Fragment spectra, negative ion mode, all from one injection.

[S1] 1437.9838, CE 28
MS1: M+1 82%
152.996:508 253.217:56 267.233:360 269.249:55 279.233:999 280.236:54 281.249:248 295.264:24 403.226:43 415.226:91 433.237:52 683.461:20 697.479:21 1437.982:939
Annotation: No annotation. It comes off at 581 s.

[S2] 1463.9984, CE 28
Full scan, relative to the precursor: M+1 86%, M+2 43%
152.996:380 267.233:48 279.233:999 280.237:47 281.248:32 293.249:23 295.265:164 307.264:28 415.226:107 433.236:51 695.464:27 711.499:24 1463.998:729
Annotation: No annotation. It comes off at 581 s.

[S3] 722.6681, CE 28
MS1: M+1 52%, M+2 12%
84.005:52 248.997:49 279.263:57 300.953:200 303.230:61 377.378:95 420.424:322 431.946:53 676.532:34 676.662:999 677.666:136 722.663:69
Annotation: Unknown. It comes off at 583 s.

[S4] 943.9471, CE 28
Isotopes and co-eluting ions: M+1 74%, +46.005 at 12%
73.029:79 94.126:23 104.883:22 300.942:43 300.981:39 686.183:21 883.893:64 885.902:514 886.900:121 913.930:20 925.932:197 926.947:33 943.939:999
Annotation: No confident match or formula. It comes off at 584 s.

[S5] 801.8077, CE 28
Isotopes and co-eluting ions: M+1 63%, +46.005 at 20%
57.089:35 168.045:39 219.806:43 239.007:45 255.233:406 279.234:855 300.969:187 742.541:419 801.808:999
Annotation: Not annotated. It comes off at 586 s.

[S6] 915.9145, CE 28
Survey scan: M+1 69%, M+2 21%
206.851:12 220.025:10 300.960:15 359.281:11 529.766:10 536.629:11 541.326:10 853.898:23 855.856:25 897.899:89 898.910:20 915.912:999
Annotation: Unknown. It comes off at 588 s.

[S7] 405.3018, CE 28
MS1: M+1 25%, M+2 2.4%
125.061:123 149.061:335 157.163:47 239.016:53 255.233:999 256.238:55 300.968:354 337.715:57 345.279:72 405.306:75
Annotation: Composition C25H41O4-; not identified further. It comes off at 596 s.
Peaks:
- 125.061: C7H9O2-
- 149.061: C9H9O2-
- 255.233: C16H31O2- loss of C9H10O2
- 345.279: C23H37O2- loss of C2H4O2
- 405.306: C25H41O4- (precursor)

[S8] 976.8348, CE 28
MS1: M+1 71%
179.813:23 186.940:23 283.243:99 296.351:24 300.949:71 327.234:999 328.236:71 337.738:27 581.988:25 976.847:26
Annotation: Unknown. It comes off at 596 s.

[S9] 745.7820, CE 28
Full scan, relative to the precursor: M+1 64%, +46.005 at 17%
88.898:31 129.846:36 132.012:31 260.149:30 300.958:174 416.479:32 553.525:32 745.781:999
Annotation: No confident match or formula. It comes off at 609 s.

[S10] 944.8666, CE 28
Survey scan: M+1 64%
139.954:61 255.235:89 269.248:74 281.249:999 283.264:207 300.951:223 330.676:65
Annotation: No annotation. It comes off at 610 s.

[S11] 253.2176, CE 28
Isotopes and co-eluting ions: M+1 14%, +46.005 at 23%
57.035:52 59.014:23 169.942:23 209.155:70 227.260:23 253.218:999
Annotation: Composition C16H29O2-; not identified further. It comes off at 614 s.
Peaks:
- 57.035: C3H5O- loss of C13H24O
- 59.014: C2H3O2- loss of C14H26
- 209.155: C13H21O2- loss of C3H8
- 253.218: C16H29O2- (precursor)

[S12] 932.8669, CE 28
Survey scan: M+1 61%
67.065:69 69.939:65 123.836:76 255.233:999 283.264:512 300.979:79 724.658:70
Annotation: Unassigned. It comes off at 618 s.

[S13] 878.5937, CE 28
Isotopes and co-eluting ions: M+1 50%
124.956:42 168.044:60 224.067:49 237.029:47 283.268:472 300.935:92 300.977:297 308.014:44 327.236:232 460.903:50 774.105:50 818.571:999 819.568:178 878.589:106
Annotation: C49H85NO10P-; most likely C48H84NO8P as [M+HCOO]-. No structure assigned. Class: Glycerophospholipids. It comes off at 621 s.
Peaks:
- 168.044: C4H11NO4P-
- 300.977: C10H6O9P-
- 818.571: C47H81NO8P- loss of C2H4O2
- 878.589: C49H85NO10P- (precursor)

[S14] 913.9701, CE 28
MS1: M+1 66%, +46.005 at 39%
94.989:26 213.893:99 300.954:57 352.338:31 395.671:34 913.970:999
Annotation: Unknown. It comes off at 636 s.

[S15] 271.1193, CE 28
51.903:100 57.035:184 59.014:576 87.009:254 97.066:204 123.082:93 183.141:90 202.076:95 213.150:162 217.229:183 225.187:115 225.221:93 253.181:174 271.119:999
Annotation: Composition C13H19O6-; not identified further. It comes off at 655 s.
Peaks:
- 57.035: C3H5O-
- 59.014: C2H3O2-
- 87.009: C3H3O3- loss of C10H16O3
- 97.066: C6H9O- loss of C7H10O5
- 123.082: C8H11O- loss of C5H8O5
- 271.119: C13H19O6- (precursor)

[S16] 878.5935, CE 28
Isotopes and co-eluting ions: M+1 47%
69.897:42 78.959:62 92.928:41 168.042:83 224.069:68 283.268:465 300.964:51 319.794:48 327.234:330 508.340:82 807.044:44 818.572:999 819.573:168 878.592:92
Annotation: C49H85NO10P-; most likely C48H84NO8P as [M+HCOO]-. No structure assigned. Class: Glycerophospholipids. It comes off at 657 s.
Peaks:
- 78.959: O3P-
- 327.234: C22H31O2-
- 508.340: C25H51NO7P-
- 818.572: C47H81NO8P- loss of C2H4O2
- 878.592: C49H85NO10P- (precursor)

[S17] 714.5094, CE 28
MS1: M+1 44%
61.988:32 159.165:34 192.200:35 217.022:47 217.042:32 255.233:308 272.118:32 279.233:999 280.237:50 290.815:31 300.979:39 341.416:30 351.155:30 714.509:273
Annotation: C39H73NO8P-; most likely C39H74NO8P as [M-H]-. No structure assigned. Class: Glycerophospholipids. It comes off at 660 s.
Peaks:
- 255.233: C16H31O2-
- 279.233: C18H31O2-
- 714.509: C39H73NO8P- (precursor)

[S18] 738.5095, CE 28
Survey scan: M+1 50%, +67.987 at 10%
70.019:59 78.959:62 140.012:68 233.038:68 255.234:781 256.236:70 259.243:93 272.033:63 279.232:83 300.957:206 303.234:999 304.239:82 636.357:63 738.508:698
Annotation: Level 3: PE 16:0_20:4 | C41H74NO8P | [M-H]-. It comes off at 668 s.
Peaks:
- 78.959: O3P-
- 140.012: C2H7NO4P-
- 233.038: C12H10O3P-
- 255.234: C16H31O2-
- 259.243: C19H31-
- 272.033: C10H11NO6P-
- 303.234: C20H31O2-
- 738.508: C41H73NO8P- (precursor)

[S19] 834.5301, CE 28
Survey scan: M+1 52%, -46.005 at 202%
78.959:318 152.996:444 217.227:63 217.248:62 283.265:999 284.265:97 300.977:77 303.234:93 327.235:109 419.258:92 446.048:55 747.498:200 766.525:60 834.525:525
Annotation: phosphatidylserine; PS 18:0_22:6; C46H78NO10P; [M-H]-. It comes off at 668 s.
Peaks:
- 78.959: O3P-
- 152.996: C3H6O5P-
- 283.265: C18H35O2-
- 300.977: C10H6O9P-
- 303.234: C20H31O2-
- 419.258: C21H40O6P-
- 747.498: C43H72O8P- loss of C3H5NO2
- 834.525: C46H77NO10P- (precursor)

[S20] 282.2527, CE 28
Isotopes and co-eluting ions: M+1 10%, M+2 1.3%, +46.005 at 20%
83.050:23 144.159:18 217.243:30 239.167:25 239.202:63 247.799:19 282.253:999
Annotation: Not annotated. It comes off at 689 s.

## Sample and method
Sample origin: Mus musculus
Instrument: Thermo Q Exactive HF hybrid Orbitrap
Study design: Lipidomics of liver from wild-type and Cyp2c44 knockout mice on standard chow, testing whether loss of the epoxygenase changes hepatic lipid and fatty acid levels. Liver homogenates were analysed in positive and negative ionisation modes.
Medium: standard chow diet
Material: liver
Project: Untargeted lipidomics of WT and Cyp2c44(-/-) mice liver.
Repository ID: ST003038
